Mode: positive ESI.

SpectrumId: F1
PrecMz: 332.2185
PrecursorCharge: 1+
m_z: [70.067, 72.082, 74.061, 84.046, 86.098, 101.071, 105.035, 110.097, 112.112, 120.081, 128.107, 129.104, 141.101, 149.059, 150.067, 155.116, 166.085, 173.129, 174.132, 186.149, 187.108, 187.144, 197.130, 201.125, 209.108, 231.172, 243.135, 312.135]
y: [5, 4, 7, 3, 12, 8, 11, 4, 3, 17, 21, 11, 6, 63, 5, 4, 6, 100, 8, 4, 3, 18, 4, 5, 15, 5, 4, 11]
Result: C15H30N3O5+; most likely C15H29N3O5 as [M+H]+. No structure assigned. It comes off at 156 s.
Fragment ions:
  m/z 74.061 C3H8NO+
  m/z 101.071 C4H9N2O+
  m/z 105.035 C7H5O+
  m/z 110.097 C7H12N+
  m/z 128.107 C7H14NO+
  m/z 129.104 C6H13N2O+
  m/z 149.059 C7H7N3O+•
  m/z 150.067 C7H8N3O+
  m/z 173.129 C8H17N2O2+
  m/z 201.125 C9H17N2O3+
  m/z 231.172 C11H23N2O3+
Possible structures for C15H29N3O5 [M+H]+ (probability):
  9% Thr-Val-Ile, CCC(C)C(NC(=O)C(NC(=O)C(N)C(C)O)C(C)C)C(=O)O
  4% Thr-Val-Leu, CC(C)CC(NC(=O)C(NC(=O)C(N)C(C)O)C(C)C)C(=O)O
  87% none of these

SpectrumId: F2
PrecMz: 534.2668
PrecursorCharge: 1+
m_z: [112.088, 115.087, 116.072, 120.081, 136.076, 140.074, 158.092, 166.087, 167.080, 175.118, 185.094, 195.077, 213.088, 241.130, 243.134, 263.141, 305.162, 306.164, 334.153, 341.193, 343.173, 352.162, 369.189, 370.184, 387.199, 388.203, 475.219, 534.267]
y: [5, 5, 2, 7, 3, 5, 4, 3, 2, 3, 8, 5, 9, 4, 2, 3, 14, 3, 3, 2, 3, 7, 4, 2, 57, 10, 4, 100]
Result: C24H36N7O7+; most likely C24H35N7O7 as [M+H]+. No structure assigned. It comes off at 183 s.
Fragment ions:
  m/z 112.088 C5H10N3+
  m/z 115.087 C5H11N2O+
  m/z 136.076 C8H10NO+
  m/z 158.092 C6H12N3O2+
  m/z 166.087 C9H12NO2+
  m/z 185.094 C8H13N2O3+
  m/z 195.077 C9H11N2O3+
  m/z 213.088 C9H13N2O4+
  m/z 263.141 C14H19N2O3+
  m/z 334.153 C15H20N5O4+
  m/z 343.173 C13H23N6O5+
  m/z 352.162 C15H22N5O5+
  m/z 369.189 C15H25N6O5+
  m/z 387.199 C15H27N6O6+
  m/z 475.219 C23H31N4O7+ (CH5N3 lost)
  m/z 534.267 precursor
Possible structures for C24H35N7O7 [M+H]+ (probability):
  17% CC(O)C(NC(=O)C1CCC(=O)N1)C(=O)NC(CCCNC(=N)N)C(=O)NC(Cc1ccccc1)C(=O)O (in silico)
  83% none of these

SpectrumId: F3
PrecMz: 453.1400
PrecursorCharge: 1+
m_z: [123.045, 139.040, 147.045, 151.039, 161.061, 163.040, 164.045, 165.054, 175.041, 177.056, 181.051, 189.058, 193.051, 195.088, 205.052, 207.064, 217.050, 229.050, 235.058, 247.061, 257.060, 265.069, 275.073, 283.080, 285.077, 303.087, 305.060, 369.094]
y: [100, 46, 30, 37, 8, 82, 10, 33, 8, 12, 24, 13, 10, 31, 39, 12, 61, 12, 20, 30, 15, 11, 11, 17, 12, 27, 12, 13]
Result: C21H25O11+; most likely C21H24O11 as [M+H]+. No structure assigned. It comes off at 137 s.
Fragment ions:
  m/z 123.045 C7H7O2+
  m/z 139.040 C7H7O3+
  m/z 147.045 C9H7O2+
  m/z 151.039 C8H7O3+
  m/z 161.061 C10H9O2+
  m/z 163.040 C9H7O3+
  m/z 175.041 C10H7O3+
  m/z 177.056 C10H9O3+
  m/z 181.051 C9H9O4+
  m/z 193.051 C10H9O4+
  m/z 195.088 C7H15O6+
  m/z 217.050 C12H9O4+
  m/z 229.050 C13H9O4+
  m/z 247.061 C13H11O5+
  m/z 285.077 C16H13O5+
  m/z 303.087 C16H15O6+
Possible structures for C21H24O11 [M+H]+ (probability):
  13% Catechin 6-C-glucoside, OCC1OC(c2c(O)cc3c(c2O)CC(O)C(c2ccc(O)c(O)c2)O3)C(O)C(O)C1O
  87% none of these

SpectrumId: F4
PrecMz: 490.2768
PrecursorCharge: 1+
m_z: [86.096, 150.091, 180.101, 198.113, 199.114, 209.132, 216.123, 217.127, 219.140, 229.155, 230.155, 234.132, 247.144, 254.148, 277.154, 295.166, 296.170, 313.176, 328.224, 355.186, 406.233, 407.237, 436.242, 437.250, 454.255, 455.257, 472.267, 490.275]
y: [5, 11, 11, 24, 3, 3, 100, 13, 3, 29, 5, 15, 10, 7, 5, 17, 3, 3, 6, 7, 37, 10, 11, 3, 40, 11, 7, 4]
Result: C22H40N3O9+; most likely C22H39N3O9 as [M+H]+. No structure assigned. Class: Carboxylic acids and derivatives. It comes off at 185 s.
Fragment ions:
  m/z 86.096 C5H12N+
  m/z 150.091 C9H12NO+
  m/z 198.113 C10H16NO3+
  m/z 216.123 C10H18NO4+
  m/z 229.155 C11H21N2O3+
  m/z 230.155 C15H20NO+
  m/z 247.144 C14H19N2O2+
  m/z 295.166 C15H23N2O4+
  m/z 328.224 C16H30N3O4+
  m/z 454.255 C22H36N3O7+ (2 H2O lost)
  m/z 472.267 C22H38N3O8+ (H2O lost)
  m/z 490.275 precursor
Possible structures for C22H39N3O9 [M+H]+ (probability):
  6% CC(C)CC(NC(=O)C1CCCN1C(=O)C(NCC(=O)C(O)C(O)C(O)CO)C(C)C)C(=O)O (in silico)
  5% CCC(C)C(NC(=O)C1CCCN1C(=O)C(NCC(=O)C(O)C(O)C(O)CO)C(C)C)C(=O)O (in silico)
  89% none of these

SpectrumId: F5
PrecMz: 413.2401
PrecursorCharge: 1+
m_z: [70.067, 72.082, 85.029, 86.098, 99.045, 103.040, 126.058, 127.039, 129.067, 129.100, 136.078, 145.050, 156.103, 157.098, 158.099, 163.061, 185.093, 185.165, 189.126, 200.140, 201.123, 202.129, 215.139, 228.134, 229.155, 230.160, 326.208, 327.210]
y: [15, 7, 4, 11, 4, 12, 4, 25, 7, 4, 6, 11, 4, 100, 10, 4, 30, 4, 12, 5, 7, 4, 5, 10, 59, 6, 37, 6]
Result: C19H33N4O6+; most likely C19H32N4O6 as [M+H]+. No structure assigned. Class: Polypeptides. It comes off at 165 s.
Fragment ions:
  m/z 72.082 C4H10N+
  m/z 86.098 C5H12N+
  m/z 103.040 C4H7O3+
  m/z 127.039 C6H7O3+
  m/z 129.067 C5H9N2O2+
  m/z 145.050 C6H9O4+
  m/z 157.098 C7H13N2O2+
  m/z 185.093 C8H13N2O3+
  m/z 185.165 C10H21N2O+
  m/z 189.126 C11H15N3+•
  m/z 200.140 C9H18N3O2+
  m/z 215.139 C10H19N2O3+
  m/z 228.134 C10H18N3O3+
  m/z 229.155 C11H21N2O3+
  m/z 326.208 C16H28N3O4+ (C3H5NO2 lost)
Possible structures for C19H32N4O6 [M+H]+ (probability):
  7% CCC(C)C(NC(=O)C1CCCN1C(=O)C1CCCN1C(=O)C(N)CO)C(=O)O (in silico)
  6% CC(C)CC(NC(=O)C1CCCN1C(=O)C1CCCN1C(=O)C(N)CO)C(=O)O (in silico)
  87% none of these

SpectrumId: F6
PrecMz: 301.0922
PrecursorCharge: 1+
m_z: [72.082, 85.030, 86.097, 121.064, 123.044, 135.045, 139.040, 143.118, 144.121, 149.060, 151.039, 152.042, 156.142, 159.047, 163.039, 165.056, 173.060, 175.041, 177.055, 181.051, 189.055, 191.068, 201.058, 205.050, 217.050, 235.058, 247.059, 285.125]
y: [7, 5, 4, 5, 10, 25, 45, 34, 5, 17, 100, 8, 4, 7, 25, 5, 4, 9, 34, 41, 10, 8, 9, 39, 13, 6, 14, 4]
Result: Ion formula C13H17O8+; adduct and structure open. It comes off at 162 s.
Fragment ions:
  m/z 85.030 C4H5O2+
  m/z 121.064 C8H9O+
  m/z 123.044 C7H7O2+
  m/z 135.045 C8H7O2+
  m/z 139.040 C7H7O3+
  m/z 149.060 C9H9O2+
  m/z 151.039 C8H7O3+
  m/z 163.039 C9H7O3+
  m/z 165.056 C9H9O3+
  m/z 177.055 C10H9O3+
  m/z 181.051 C9H9O4+
  m/z 189.055 C11H9O3+
  m/z 205.050 C11H9O4+ (C2H8O4 lost)
  m/z 217.050 C12H9O4+ (CH8O4 lost)

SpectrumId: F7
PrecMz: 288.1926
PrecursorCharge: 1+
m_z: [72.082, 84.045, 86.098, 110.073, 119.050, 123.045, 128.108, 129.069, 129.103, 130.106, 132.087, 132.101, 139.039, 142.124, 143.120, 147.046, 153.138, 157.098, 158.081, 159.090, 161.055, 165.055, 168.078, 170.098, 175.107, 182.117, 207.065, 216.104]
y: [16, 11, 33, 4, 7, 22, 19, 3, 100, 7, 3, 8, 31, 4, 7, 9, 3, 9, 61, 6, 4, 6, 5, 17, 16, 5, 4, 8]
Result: C13H26N3O4+; most likely C13H25N3O4 as [M+H]+. No structure assigned. Class: Carboxylic acids and derivatives. It comes off at 166 s.
Fragment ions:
  m/z 72.082 C4H10N+
  m/z 84.045 C4H6NO+
  m/z 86.098 C5H12N+
  m/z 119.050 C8H7O+
  m/z 123.045 C7H7O2+
  m/z 128.108 C7H14NO+
  m/z 129.103 C6H13N2O+
  m/z 139.039 C7H7O3+
  m/z 157.098 C7H13N2O2+
  m/z 158.081 C7H12NO3+
  m/z 161.055 C5H9N2O4+
  m/z 170.098 C12H12N+

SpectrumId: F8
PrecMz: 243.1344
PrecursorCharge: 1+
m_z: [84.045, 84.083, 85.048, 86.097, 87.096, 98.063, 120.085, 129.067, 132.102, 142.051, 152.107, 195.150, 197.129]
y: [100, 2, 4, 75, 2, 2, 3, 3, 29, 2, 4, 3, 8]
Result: Ion formula C11H19N2O4+; adduct and structure open. Class: Carboxylic acids and derivatives. It comes off at 178 s.
Fragment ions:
  m/z 84.045 C4H6NO+
  m/z 86.097 C5H12N+
  m/z 132.102 C6H14NO2+
  m/z 197.129 C10H17N2O2+ (CH2O2 lost)

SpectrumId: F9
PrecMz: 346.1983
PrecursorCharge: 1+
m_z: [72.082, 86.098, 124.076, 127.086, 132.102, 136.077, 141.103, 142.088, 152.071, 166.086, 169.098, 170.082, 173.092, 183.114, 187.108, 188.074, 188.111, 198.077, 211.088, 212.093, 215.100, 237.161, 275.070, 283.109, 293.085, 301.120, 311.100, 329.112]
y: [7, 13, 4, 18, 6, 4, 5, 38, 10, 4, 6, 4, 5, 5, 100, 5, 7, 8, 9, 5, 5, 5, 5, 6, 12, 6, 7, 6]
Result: C15H28N3O6+; most likely C15H27N3O6 as [M+H]+. No structure assigned. It comes off at 175 s.
Fragment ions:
  m/z 72.082 C4H10N+
  m/z 86.098 C5H12N+
  m/z 127.086 C6H11N2O+
  m/z 132.102 C6H14NO2+
  m/z 141.103 C7H13N2O+
  m/z 142.088 C7H12NO2+
  m/z 152.071 C8H10NO2+
  m/z 169.098 C8H13N2O2+
  m/z 170.082 C8H12NO3+
  m/z 183.114 C9H15N2O2+
  m/z 187.108 C8H15N2O3+
  m/z 198.077 C9H12NO4+
  m/z 212.093 C10H14NO4+
  m/z 237.161 C13H21N2O2+

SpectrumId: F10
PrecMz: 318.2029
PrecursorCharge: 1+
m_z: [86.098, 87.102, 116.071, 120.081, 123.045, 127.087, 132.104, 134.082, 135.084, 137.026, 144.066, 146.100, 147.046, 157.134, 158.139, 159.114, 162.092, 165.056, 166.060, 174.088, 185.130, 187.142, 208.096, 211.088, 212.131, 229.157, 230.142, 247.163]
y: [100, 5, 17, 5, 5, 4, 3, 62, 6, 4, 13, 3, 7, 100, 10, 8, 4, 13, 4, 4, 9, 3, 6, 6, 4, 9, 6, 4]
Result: C14H28N3O5+; most likely C14H27N3O5 as [M+H]+. No structure assigned. It comes off at 171 s.
Fragment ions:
  m/z 86.098 C5H12N+
  m/z 116.071 C5H10NO2+
  m/z 123.045 C7H7O2+
  m/z 134.082 C5H12NO3+
  m/z 144.066 C6H10NO3+
  m/z 157.134 C8H17N2O+
  m/z 159.114 C7H15N2O2+
  m/z 162.092 C10H12NO+
  m/z 165.056 C9H9O3+
  m/z 185.130 C9H17N2O2+
  m/z 229.157 C11H21N2O3+ (C3H7NO2 lost)

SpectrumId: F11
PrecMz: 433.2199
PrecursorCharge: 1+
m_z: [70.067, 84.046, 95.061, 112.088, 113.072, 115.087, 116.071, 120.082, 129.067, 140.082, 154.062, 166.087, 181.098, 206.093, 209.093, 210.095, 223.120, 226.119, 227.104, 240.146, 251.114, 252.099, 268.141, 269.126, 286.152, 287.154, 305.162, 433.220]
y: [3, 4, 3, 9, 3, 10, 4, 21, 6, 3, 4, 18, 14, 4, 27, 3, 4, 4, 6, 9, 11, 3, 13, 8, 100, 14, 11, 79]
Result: C20H29N6O5+; most likely C20H28N6O5 as [M+H]+. No structure assigned. It comes off at 173 s.
Fragment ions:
  m/z 112.088 C5H10N3+
  m/z 115.087 C5H11N2O+
  m/z 129.067 C5H9N2O2+
  m/z 154.062 C6H8N3O2+
  m/z 166.087 C9H12NO2+
  m/z 181.098 C9H13N2O2+
  m/z 209.093 C10H13N2O3+
  m/z 223.120 C10H15N4O2+
  m/z 226.119 C10H16N3O3+
  m/z 240.146 C10H18N5O2+
  m/z 251.114 C11H15N4O3+
  m/z 268.141 C11H18N5O3+
  m/z 269.126 C11H17N4O4+
  m/z 286.152 C11H20N5O4+
  m/z 305.162 C15H21N4O3+
  m/z 433.220 precursor
Possible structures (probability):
  14% N=C(N)NCCCC(NC(=O)C1CCC(=O)N1)C(=O)NC(Cc1ccccc1)C(=O)O as [M+H]+ (in silico)
  4% Glu-Arg-Phe, NC(N)=NCCCC(NC(=O)C(N)CCC(=O)O)C(=O)NC(Cc1ccccc1)C(=O)O as [M+H-H2O]+
  82% none of these

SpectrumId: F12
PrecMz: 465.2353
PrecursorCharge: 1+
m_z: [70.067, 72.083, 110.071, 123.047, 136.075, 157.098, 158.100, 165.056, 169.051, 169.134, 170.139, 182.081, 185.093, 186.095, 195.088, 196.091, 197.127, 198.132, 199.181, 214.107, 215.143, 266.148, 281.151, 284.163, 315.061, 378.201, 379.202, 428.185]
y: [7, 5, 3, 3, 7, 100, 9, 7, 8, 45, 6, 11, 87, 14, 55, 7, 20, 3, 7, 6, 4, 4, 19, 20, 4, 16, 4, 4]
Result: C22H33N4O7+; most likely C22H32N4O7 as [M+H]+. No structure assigned. Class: Polypeptides. It comes off at 129 s.
Fragment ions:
  m/z 157.098 C7H13N2O2+
  m/z 165.056 C9H9O3+
  m/z 169.134 C9H17N2O+
  m/z 182.081 C9H12NO3+
  m/z 185.093 C8H13N2O3+
  m/z 199.181 C11H23N2O+
  m/z 281.151 C14H21N2O4+
Possible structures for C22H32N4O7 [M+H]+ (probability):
  21% CC(C)C(NC(=O)C1CCCN1C(=O)C(N)CO)C(=O)NC(Cc1ccc(O)cc1)C(=O)O (in silico)
  79% none of these

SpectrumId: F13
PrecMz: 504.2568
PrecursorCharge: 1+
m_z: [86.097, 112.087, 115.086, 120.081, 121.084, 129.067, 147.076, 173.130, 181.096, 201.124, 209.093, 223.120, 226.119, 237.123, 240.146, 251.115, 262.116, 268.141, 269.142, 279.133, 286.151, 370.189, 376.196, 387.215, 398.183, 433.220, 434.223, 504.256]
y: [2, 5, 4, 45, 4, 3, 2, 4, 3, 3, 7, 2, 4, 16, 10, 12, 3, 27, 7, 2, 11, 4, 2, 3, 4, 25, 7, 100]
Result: C23H34N7O6+; most likely C23H33N7O6 as [M+H]+. No structure assigned. Class: Polypeptides. It comes off at 173 s.
Fragment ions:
  m/z 86.097 C5H12N+
  m/z 112.087 C5H10N3+
  m/z 129.067 C5H9N2O2+
  m/z 173.130 C8H17N2O2+
  m/z 201.124 C9H17N2O3+
  m/z 209.093 C10H13N2O3+
  m/z 251.115 C11H15N4O3+
  m/z 262.116 C8H16N5O5+
  m/z 268.141 C11H18N5O3+
  m/z 279.133 C9H19N4O6+
  m/z 286.151 C11H20N5O4+
  m/z 370.189 C19H24N5O3+
  m/z 376.196 C13H26N7O6+
  m/z 387.215 C19H27N6O3+
  m/z 398.183 C20H24N5O4+
  m/z 433.220 C20H29N6O5+ (C3H5NO lost)
  m/z 504.256 precursor
Possible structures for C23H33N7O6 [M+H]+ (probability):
  18% CC(NC(=O)C(Cc1ccccc1)NC(=O)C(CCCNC(=N)N)NC(=O)C1CCC(=O)N1)C(=O)O (in silico)
  82% none of these

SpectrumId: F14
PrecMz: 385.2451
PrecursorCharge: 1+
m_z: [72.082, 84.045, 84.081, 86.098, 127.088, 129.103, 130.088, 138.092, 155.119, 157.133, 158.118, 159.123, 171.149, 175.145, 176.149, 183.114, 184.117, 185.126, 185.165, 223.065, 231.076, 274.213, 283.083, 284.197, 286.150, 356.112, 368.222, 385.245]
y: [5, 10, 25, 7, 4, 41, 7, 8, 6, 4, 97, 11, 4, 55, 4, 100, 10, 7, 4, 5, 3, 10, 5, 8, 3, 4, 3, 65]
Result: Best ion formula, uncertain: C18H33N4O5+. It comes off at 172 s.
Fragment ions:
  m/z 84.045 C4H6NO+
  m/z 84.081 C5H10N+
  m/z 86.098 C5H12N+
  m/z 129.103 C6H13N2O+
  m/z 130.088 C6H12NO2+
  m/z 138.092 C8H12NO+
  m/z 155.119 C8H15N2O+
  m/z 158.118 C8H16NO2+
  m/z 171.149 C9H19N2O+
  m/z 175.145 C8H19N2O2+
  m/z 183.114 C9H15N2O2+
  m/z 185.165 C10H21N2O+
  m/z 274.213 C13H28N3O3+
  m/z 284.197 C14H26N3O3+
  m/z 385.245 precursor

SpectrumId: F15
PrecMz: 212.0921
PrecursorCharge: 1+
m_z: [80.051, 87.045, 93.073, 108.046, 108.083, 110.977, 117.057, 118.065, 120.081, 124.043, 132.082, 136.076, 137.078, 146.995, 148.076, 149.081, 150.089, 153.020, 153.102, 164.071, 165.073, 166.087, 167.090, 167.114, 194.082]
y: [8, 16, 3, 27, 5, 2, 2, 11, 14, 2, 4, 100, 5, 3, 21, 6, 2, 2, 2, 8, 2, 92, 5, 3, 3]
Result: C10H14NO4+; most likely C10H13NO4 as [M+H]+. No structure assigned. It comes off at 153 s.
Fragment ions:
  m/z 87.045 C4H7O2+
  m/z 118.065 C8H8N+ (C2H6O4 lost)
  m/z 132.082 C9H10N+ (CH4O4 lost)
  m/z 136.076 C8H10NO+ (C2H4O3 lost)
  m/z 148.076 C9H10NO+ (CH2O2 + H2O lost)
  m/z 164.071 C9H10NO2+ (CH4O2 lost)
  m/z 166.087 C9H12NO2+ (CH2O2 lost)
Possible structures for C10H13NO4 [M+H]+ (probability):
  33% 4-[2-formyl-5-(hydroxymethyl)pyrrol-1-yl]butanoic acid, O=Cc1ccc(CO)n1CCCC(=O)O
  4% 2-[2-formyl-5-(hydroxymethyl)pyrrol-1-yl]butanoic acid, CCC(C(=O)O)n1c(C=O)ccc1CO
  63% none of these

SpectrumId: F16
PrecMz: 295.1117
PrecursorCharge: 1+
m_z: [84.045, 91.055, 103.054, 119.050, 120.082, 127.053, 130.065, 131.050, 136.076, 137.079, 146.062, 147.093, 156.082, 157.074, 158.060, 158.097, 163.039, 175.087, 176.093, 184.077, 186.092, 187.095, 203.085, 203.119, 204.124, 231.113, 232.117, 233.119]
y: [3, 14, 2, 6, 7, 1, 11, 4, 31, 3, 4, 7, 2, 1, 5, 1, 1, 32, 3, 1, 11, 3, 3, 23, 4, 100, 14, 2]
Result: C14H19N2O3S+; most likely C14H18N2O3S as [M+H]+. No structure assigned. Class: Carboxylic acids and derivatives. It comes off at 121 s.
Fragment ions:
  m/z 91.055 C7H7+
  m/z 119.050 C8H7O+
  m/z 130.065 C9H8N+
  m/z 131.050 C9H7O+
  m/z 136.076 C8H10NO+
  m/z 147.093 C9H11N2+
  m/z 158.060 C10H8NO+
  m/z 175.087 C10H11N2O+
  m/z 186.092 C12H12NO+
  m/z 203.119 C12H15N2O+ (C2H4O2S lost)
  m/z 231.113 C13H15N2O2+ (CH4OS lost)

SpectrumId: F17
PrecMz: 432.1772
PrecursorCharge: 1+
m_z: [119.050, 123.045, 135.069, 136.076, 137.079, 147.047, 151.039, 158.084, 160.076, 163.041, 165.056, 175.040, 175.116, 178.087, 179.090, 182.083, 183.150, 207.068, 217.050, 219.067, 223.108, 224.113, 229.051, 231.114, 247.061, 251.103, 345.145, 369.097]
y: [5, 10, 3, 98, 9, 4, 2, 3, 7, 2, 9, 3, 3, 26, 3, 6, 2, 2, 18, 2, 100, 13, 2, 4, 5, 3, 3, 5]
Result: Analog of Tyr-Tyr-Tyr (NC(Cc1ccc(O)cc1)C(O)=NC(Cc1ccc(O)cc1)C(O)=NC(Cc1ccc(O)cc1)C(=O)O); mass difference -76.0313, -C6H4. That gives C21H25N3O7 ([M+H]+). The link is tentative. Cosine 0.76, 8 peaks. It comes off at 126 s.
Fragment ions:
  m/z 119.050 C8H7O+
  m/z 136.076 C8H10NO+
  m/z 165.056 C9H9O3+
  m/z 178.087 C10H12NO2+
  m/z 182.083 C9H12NO3+
  m/z 223.108 C11H15N2O3+
  m/z 251.103 C12H15N2O4+
  m/z 345.145 C18H21N2O5+ (C3H5NO2 lost)

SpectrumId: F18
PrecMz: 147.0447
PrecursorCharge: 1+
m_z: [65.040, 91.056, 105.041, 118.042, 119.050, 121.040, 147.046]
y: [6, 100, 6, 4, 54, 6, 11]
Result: Ion formula C9H7O2+; adduct and structure open. It comes off at 142 s.
Fragment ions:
  m/z 65.040 C5H5+ (C4H2O2 lost)
  m/z 91.056 C7H7+ (C2O2 lost)
  m/z 119.050 C8H7O+ (CO lost)
  m/z 147.046 precursor

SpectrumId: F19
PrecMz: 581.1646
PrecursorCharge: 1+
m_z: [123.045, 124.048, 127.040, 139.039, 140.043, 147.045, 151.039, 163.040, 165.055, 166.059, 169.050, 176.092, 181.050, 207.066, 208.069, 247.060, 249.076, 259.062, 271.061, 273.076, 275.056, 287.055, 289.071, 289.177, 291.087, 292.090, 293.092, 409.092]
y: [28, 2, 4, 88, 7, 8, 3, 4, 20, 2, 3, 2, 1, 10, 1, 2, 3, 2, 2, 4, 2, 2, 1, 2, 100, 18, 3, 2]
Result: Ion formula C30H29O12+; adduct and structure open. Class: Flavonoids. It comes off at 186 s.
Fragment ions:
  m/z 123.045 C7H7O2+
  m/z 127.040 C6H7O3+
  m/z 139.039 C7H7O3+
  m/z 147.045 C9H7O2+
  m/z 163.040 C9H7O3+
  m/z 165.055 C9H9O3+
  m/z 207.066 C11H11O4+
  m/z 273.076 C15H13O5+
  m/z 291.087 C15H15O6+

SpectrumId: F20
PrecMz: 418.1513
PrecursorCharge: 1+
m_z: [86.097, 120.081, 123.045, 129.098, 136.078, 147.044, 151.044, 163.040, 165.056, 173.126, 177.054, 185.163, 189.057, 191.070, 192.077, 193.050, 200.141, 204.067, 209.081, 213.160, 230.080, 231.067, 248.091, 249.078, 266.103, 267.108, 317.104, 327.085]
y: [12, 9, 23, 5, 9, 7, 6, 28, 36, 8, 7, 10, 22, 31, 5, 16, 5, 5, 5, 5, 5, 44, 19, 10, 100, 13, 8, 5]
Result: C21H24NO8+; most likely C21H23NO8 as [M+H]+. No structure assigned. Class: Flavonoids. It comes off at 118 s.
Fragment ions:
  m/z 86.097 C5H12N+
  m/z 123.045 C7H7O2+
  m/z 147.044 C9H7O2+
  m/z 163.040 C9H7O3+
  m/z 165.056 C9H9O3+
  m/z 189.057 C11H9O3+
  m/z 191.070 C11H11O3+
  m/z 193.050 C10H9O4+
  m/z 204.067 C11H10NO3+
  m/z 209.081 C11H13O4+
  m/z 231.067 C13H11O4+
  m/z 249.078 C13H13O5+
  m/z 266.103 C13H16NO5+
  m/z 317.104 C17H17O6+

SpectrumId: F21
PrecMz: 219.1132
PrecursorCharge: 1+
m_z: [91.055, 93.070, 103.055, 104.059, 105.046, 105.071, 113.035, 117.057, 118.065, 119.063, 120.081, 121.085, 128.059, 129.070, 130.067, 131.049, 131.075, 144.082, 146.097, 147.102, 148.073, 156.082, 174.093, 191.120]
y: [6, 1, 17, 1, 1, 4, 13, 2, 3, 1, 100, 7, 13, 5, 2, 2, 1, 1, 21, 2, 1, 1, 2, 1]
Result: C12H15N2O2+; most likely C12H14N2O2 as [M+H]+. No structure assigned. Class: Carboxylic acids and derivatives. It comes off at 176 s.
Fragment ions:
  m/z 91.055 C7H7+
  m/z 103.055 C8H7+
  m/z 113.035 C4H5N2O2+
  m/z 129.070 C10H9+ (C2H6N2O2 lost)
  m/z 146.097 C10H12N+ (C2H3NO2 lost)
Possible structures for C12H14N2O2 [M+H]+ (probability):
  45% Cyclo(L-Phe-Ala), CC1NC(=O)C(Cc2ccccc2)NC1=O
  55% none of these

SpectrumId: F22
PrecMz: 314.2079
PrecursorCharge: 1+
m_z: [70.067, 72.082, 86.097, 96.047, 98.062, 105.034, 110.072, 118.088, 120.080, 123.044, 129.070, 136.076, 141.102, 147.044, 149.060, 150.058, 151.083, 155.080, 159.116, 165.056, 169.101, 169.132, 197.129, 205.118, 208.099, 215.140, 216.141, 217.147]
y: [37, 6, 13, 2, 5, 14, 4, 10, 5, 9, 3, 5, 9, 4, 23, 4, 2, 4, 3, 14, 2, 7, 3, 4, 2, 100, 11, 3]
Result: C15H28N3O4+; most likely C15H27N3O4 as [M+H]+. No structure assigned. It comes off at 177 s.
Fragment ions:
  m/z 86.097 C5H12N+
  m/z 105.034 C7H5O+
  m/z 123.044 C7H7O2+
  m/z 136.076 C8H10NO+
  m/z 141.102 C7H13N2O+
  m/z 149.060 C9H9O2+
  m/z 165.056 C9H9O3+
  m/z 215.140 C10H19N2O3+ (C5H9NO lost)
Possible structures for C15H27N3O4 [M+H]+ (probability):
  18% Val-Val-Pro, CC(C)C(N)C(=O)NC(C(=O)N1CCCC1C(=O)O)C(C)C
  14% Val-Pro-Val, CC(C)C(N)C(=O)N1CCCC1C(=O)NC(C(=O)O)C(C)C
  5% Pro-Val-Val, CC(C)C(NC(=O)C(NC(=O)C1CCCN1)C(C)C)C(=O)O
  63% none of these

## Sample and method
Source given for the study: food metagenome
Mass spectrometer: maXis
Method: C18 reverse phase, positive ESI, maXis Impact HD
Extract: ethanol-water
Material: beverage
Project: GFOP - Food - Plate1-26;28
